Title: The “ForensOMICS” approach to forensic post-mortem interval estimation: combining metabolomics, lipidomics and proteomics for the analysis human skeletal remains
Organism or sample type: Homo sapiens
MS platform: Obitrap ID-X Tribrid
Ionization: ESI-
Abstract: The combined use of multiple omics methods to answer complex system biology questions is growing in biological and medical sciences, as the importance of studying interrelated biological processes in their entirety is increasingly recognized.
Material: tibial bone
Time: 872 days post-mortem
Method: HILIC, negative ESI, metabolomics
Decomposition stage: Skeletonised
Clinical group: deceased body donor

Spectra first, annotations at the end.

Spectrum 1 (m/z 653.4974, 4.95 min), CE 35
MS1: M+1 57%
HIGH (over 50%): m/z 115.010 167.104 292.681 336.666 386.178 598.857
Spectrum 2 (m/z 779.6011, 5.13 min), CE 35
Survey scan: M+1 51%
HIGH (over 50%): m/z 779.600 [C46H83O9- (precursor)]
MID (15 to 50%): m/z 125.096 [C8H13O-] 187.096 [C9H15O4-] 255.231 [C16H31O2-] 297.242 [C18H33O3-] 499.362 [C28H51O7-]
LOW (up to 15%): m/z 97.065 [C6H9O-] 123.081 [C8H11O-] 126.100 155.107 225.112 229.980 243.122 [C12H19O5-] 248.959 261.133 [C12H21O6-] 265.712 279.231 [C18H31O2-] 280.758 295.226 353.993 436.379 457.554 469.010 540.174 541.372 [C30H53O8-] 629.089 679.937
Spectrum 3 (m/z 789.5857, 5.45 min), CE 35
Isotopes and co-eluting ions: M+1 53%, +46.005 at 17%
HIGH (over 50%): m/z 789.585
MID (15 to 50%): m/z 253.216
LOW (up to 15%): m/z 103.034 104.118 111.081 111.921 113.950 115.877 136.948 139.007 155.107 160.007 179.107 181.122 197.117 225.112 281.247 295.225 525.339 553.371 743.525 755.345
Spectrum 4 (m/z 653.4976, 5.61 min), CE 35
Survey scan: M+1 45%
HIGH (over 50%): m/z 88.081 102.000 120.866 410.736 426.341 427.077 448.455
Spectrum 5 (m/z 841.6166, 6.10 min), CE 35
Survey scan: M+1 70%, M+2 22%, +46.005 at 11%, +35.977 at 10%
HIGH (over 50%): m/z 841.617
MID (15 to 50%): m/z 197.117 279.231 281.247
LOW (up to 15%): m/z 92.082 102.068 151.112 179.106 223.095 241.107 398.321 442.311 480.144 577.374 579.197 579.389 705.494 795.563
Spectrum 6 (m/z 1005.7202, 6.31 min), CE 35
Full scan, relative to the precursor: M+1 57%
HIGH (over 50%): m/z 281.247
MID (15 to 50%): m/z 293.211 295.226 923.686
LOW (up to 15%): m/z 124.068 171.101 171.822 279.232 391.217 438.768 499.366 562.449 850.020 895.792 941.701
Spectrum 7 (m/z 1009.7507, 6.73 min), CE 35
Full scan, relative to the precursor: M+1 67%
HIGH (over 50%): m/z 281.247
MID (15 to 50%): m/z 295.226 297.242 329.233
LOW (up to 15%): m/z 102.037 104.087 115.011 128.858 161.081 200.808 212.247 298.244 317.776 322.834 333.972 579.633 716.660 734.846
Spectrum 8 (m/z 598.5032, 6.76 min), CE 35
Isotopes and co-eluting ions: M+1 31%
HIGH (over 50%): m/z 89.024 [C3H5O3-] 552.498 [C34H66NO4- (loss of CH2O2)]
MID (15 to 50%): m/z 77.917 125.141 340.285 [C20H38NO3-] 494.243

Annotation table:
1 (653.4974): No confident match or formula.
2 (779.6011): Likely formula C46H84O9 ([M-H]-, ion C46H83O9-).
3 (789.5857): No annotation.
4 (653.4976): No annotation.
5 (841.6166): Unknown.
6 (1005.7202): Not annotated.
7 (1009.7507): Unassigned.
8 (598.5032): Composition C35H68NO6-; not identified further. Class: Sphingolipids.
